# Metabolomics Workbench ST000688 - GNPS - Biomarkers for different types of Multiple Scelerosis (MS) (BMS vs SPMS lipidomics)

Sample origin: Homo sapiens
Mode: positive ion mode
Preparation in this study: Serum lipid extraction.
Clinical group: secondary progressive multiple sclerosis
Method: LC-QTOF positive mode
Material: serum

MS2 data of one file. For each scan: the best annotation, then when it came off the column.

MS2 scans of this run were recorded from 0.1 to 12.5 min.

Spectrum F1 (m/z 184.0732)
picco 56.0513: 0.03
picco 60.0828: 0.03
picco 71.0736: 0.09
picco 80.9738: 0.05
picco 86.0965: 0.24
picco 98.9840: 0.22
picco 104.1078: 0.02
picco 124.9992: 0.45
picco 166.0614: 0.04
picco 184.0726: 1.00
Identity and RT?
Ion formula C5H15NO4P+; adduct and structure open. It comes off at 5.9 min.
Peak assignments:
- 184.0726 C5H15NO4P+ (precursor)
- 166.0614 C5H13NO3P+ (H2O lost)
- 124.9992 C2H6O4P+ (C3H9N lost)
- 98.9840 H4O4P+ (C5H11N lost)
- 86.0965 C5H12N+ (H3PO4 lost)
- 80.9738 H2O3P+ (C5H13NO lost)

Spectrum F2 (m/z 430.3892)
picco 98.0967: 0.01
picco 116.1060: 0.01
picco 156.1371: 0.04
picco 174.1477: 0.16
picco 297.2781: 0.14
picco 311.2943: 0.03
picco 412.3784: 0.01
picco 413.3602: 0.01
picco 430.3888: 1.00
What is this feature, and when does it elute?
Ion formula C25H52NO4+; adduct and structure open. It comes off at 4.3 min.
Peak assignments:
- 430.3888 C25H52NO4+ (precursor)
- 412.3784 C25H50NO3+ (H2O lost)
- 311.2943 C20H39O2+ (C5H13NO2 lost)
- 297.2781 C19H37O2+ (C6H15NO2 lost)
- 174.1477 C9H20NO2+
- 156.1371 C9H18NO+
- 116.1060 C6H14NO+
- 98.0967 C6H12N+

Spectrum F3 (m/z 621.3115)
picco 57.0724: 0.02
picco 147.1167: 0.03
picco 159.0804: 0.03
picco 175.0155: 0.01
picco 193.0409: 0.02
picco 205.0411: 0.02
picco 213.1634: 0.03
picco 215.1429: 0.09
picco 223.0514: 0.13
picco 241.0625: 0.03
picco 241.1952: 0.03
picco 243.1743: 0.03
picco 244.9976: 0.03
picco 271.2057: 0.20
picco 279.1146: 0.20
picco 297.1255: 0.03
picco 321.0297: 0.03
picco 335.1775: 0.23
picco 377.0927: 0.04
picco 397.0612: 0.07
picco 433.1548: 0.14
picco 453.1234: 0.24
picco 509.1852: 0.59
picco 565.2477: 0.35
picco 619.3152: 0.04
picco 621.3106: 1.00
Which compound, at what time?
Likely formula C33H50O7P2 ([M+H]+, ion C33H51O7P2+). Class: Benzene and substituted derivatives. It comes off at 4.8 min.
Peak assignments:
- 621.3106 C33H51O7P2+ (precursor)
- 565.2477 C29H43O7P2+ (C4H8 lost)
- 509.1852 C25H35O7P2+ (C8H16 lost)
- 453.1234 C21H27O7P2+ (C12H24 lost)
- 433.1548 C19H31O7P2+ (C14H20 lost)
- 397.0612 C17H19O7P2+
- 377.0927 C15H23O7P2+
- 271.2057 C19H27O+
- 243.1743 C17H23O+
- 241.1952 C18H25+
- 223.0514 C11H12O3P+
- 215.1429 C15H19O+
- 213.1634 C16H21+
- 159.0804 C11H11O+
- 147.1167 C11H15+
Chance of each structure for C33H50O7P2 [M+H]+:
- CC(C)(C)c1ccc(OP2OCC3(CO2)COP(=O)(Oc2ccc(C(C)(C)C)cc2C(C)(C)C)OC3)c(C(C)(C)C)c1 0.30
- CC(C)(C)c1ccc(OP2(=O)OCC3(CO2)COP(=O)(c2ccc(C(C)(C)C)cc2C(C)(C)C)OC3)c(C(C)(C)C)c1 (in silico) 0.04
- something else 0.66

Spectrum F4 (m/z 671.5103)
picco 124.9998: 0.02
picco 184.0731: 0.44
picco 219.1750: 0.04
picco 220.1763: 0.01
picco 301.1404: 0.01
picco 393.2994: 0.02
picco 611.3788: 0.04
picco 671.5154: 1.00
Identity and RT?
Level 3: SM 32:3;O2 | C37H71N2O6P | [M+H]+. Sum composition; the individual chains are not resolved. It comes off at 4.1 min.
Peak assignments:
- 671.5154 C37H72N2O6P+ (precursor)
- 219.1750 C15H23O+
- 184.0731 C5H15NO4P+

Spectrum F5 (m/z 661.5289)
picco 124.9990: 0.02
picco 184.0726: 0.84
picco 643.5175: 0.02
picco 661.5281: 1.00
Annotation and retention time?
Lipid: SM 31:1;O2 (C36H73N2O6P, [M+H]+). Only the total of carbons and double bonds is known. It comes off at 4.8 min.
Peak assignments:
- 661.5281 C36H74N2O6P+ (precursor)
- 184.0726 C5H15NO4P+

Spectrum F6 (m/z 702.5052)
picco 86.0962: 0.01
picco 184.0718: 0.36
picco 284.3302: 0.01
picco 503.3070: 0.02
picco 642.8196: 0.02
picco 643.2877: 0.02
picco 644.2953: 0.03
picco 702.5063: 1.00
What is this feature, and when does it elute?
Level 3: PC 30:2 | C38H72NO8P | [M+H]+. It comes off at 5.0 min.
Peak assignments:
- 702.5063 C38H73NO8P+ (precursor)
- 184.0718 C5H15NO4P+

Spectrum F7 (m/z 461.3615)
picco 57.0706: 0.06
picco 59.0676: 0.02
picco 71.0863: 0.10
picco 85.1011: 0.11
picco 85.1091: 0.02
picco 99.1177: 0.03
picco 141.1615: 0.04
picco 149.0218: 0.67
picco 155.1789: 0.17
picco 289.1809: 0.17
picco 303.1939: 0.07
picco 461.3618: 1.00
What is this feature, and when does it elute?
Likely formula C29H48O4 ([M+H]+, ion C29H49O4+). Class: Benzene and substituted derivatives. It comes off at 5.8 min.
Peak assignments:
- 461.3618 C29H49O4+ (precursor)
- 303.1939 C19H27O3+ (C10H22O lost)
- 289.1809 C18H25O3+ (C11H24O lost)
- 155.1789 C11H23+
- 149.0218 C8H5O3+
- 99.1177 C7H15+
- 85.1011 C6H13+
- 71.0863 C5H11+
- 57.0706 C4H9+
Chance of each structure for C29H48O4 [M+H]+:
- 1-O-decyl 2-O-undecyl benzene-1,2-dicarboxylate, CCCCCCCCCCCOC(=O)c1ccccc1C(=O)OCCCCCCCCCC 0.11
- something else 0.89

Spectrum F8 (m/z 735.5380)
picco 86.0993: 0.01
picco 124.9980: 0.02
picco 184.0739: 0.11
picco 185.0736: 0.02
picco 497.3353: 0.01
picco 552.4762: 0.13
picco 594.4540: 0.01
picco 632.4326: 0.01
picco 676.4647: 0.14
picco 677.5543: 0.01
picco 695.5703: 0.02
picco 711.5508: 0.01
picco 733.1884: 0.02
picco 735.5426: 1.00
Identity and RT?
Lipid SM 35:3;O2 (C40H77N2O6P, [M+Na]+); chains and positions are not fixed. It comes off at 5.6 min.
Peak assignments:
- 735.5426 C40H77N2NaO6P+ (precursor)
- 676.4647 C37H68NNaO6P+ (C3H9N lost)
- 124.9980 C4HN2O3+

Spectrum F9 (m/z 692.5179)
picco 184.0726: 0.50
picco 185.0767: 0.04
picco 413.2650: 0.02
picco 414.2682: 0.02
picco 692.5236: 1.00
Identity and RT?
Likely formula C37H74NO8P ([M+H]+, ion C37H75NO8P+). Class: Glycerophospholipids. It comes off at 5.8 min.
Peak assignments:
- 692.5236 C37H75NO8P+ (precursor)
- 184.0726 C5H15NO4P+

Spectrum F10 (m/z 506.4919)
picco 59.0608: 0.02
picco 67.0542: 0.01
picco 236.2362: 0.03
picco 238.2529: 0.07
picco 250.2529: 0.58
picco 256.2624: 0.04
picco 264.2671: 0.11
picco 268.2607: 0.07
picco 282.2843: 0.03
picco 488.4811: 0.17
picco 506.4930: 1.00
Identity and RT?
Likely formula C33H65NO3 ([M+H-H2O]+, ion C33H64NO2+). Class: Sphingolipids. It comes off at 5.5 min.
Peak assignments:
- 506.4930 C33H64NO2+ (precursor)
- 488.4811 C33H62NO+ (H2O lost)
- 264.2671 C18H34N+
- 256.2624 C16H34NO+
- 250.2529 C17H32N+
- 238.2529 C16H32N+
- 236.2362 C16H30N+

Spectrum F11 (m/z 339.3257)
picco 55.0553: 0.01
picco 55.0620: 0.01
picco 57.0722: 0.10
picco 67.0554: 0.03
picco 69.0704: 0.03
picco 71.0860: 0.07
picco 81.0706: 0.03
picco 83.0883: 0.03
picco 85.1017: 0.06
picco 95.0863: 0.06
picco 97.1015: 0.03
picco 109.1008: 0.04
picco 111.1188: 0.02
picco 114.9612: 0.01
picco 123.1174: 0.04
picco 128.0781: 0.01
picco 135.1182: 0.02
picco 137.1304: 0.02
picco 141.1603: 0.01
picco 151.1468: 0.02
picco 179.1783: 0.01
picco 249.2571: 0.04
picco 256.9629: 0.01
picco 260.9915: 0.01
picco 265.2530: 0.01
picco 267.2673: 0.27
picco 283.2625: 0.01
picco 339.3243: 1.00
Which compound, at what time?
Ion formula C22H43O2+; adduct and structure open. It comes off at 4.9 min.
Peak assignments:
- 339.3243 C22H43O2+ (precursor)
- 267.2673 C18H35O+ (C4H8O lost)
- 265.2530 C18H33O+ (C4H10O lost)
- 249.2571 C18H33+ (C4H10O2 lost)
- 151.1468 C11H19+ (C11H24O2 lost)
- 123.1174 C9H15+
- 109.1008 C8H13+
- 97.1015 C7H13+
- 95.0863 C7H11+
- 85.1017 C6H13+
- 81.0706 C6H9+
- 71.0860 C5H11+
- 69.0704 C5H9+
- 67.0554 C5H7+

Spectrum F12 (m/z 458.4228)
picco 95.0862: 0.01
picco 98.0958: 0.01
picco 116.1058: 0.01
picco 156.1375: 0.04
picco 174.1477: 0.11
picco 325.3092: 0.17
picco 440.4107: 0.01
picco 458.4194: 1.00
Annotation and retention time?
Likely formula C27H55NO4 ([M+H]+, ion C27H56NO4+). Class: Fatty Acyls. It comes off at 5.0 min.
Peak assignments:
- 458.4194 C27H56NO4+ (precursor)
- 440.4107 C27H54NO3+ (H2O lost)
- 325.3092 C21H41O2+ (C6H15NO2 lost)
- 174.1477 C9H20NO2+
- 156.1375 C9H18NO+
- 116.1058 C6H14NO+
- 98.0958 C6H12N+
Chance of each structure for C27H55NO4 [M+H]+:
- CCCCCCCCCCCCCCCCCC(=O)OC(C)CN(CC(C)O)CC(C)O (in silico) 0.10
- something else 0.90

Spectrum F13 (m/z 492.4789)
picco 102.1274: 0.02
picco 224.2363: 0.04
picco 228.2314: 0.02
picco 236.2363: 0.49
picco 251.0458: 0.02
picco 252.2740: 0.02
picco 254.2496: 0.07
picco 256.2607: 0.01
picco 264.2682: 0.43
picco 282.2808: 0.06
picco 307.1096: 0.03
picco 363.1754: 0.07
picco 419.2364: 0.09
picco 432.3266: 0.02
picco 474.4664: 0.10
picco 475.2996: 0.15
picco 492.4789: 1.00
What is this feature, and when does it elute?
Ion formula C32H62NO2+; adduct and structure open. Class: Sphingolipids. It comes off at 5.2 min.
Peak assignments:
- 492.4789 C32H62NO2+ (precursor)
- 474.4664 C32H60NO+ (H2O lost)
- 282.2808 C18H36NO+
- 264.2682 C18H34N+
- 236.2363 C16H30N+
- 228.2314 C14H30NO+
- 224.2363 C15H30N+
- 102.1274 C6H16N+

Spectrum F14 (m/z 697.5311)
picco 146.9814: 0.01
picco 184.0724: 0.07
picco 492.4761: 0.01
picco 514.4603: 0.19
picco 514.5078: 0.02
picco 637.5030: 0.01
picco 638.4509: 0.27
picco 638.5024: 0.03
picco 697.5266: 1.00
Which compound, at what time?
Lipid SM 32:1;O2 (C37H75N2O6P, [M+Na]+); chains and positions are not fixed. It comes off at 5.5 min.
Peak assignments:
- 697.5266 C37H75N2NaO6P+ (precursor)
- 638.4509 C34H66NNaO6P+ (C3H9N lost)

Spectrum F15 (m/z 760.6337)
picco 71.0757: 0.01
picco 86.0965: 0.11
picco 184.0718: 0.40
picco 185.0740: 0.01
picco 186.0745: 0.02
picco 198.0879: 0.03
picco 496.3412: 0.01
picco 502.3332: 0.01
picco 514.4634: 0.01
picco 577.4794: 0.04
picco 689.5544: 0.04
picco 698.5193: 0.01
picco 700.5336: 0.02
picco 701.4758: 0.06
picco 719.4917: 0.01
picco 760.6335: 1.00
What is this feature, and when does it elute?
Ion formula C42H87N3O6P+; adduct and structure open. It comes off at 5.2 min.
Peak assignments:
- 760.6335 C42H87N3O6P+ (precursor)
- 689.5544 C38H78N2O6P+ (C4H9N lost)
- 86.0965 C5H12N+

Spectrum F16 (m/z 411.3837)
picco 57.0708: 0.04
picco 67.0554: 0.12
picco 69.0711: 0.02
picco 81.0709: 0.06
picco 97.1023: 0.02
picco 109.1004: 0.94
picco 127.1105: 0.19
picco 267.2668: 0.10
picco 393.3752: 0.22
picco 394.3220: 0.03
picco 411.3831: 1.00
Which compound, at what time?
Ion formula C26H51O3+; adduct and structure open. It comes off at 4.6 min.
Peak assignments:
- 411.3831 C26H51O3+ (precursor)
- 267.2668 C18H35O+ (C8H16O2 lost)
- 127.1105 C8H15O+
- 109.1004 C8H13+
- 81.0709 C6H9+
- 67.0554 C5H7+

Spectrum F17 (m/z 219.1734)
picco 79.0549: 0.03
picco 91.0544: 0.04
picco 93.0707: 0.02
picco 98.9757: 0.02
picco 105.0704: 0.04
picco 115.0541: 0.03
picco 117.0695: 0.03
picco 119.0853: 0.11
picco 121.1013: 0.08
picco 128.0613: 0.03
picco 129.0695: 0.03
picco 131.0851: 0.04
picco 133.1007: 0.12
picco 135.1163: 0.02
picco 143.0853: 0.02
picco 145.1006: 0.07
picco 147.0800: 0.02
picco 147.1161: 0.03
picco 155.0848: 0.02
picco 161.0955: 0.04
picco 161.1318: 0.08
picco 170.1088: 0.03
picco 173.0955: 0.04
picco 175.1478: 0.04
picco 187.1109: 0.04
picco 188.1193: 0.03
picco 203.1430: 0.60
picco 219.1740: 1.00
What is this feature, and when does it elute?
Ion formula C15H23O+; adduct and structure open. It comes off at 5.7 min.
Peak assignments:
- 219.1740 C15H23O+ (precursor)
- 203.1430 C14H19O+ (CH4 lost)
- 175.1478 C13H19+ (C2H4O lost)
- 161.1318 C12H17+ (C3H6O lost)
- 161.0955 C11H13O+ (C4H10 lost)
- 147.1161 C11H15+ (C4H8O lost)
- 147.0800 C10H11O+ (C5H12 lost)
- 145.1006 C11H13+ (C4H10O lost)
- 133.1007 C10H13+ (C5H10O lost)
- 131.0851 C10H11+ (C5H12O lost)
- 121.1013 C9H13+ (C6H10O lost)
- 119.0853 C9H11+ (C6H12O lost)
- 117.0695 C9H9+ (C6H14O lost)
- 115.0541 C9H7+ (C6H16O lost)
- 105.0704 C8H9+ (C7H14O lost)
- 91.0544 C7H7+ (C8H16O lost)
- 79.0549 C6H7+ (C9H16O lost)
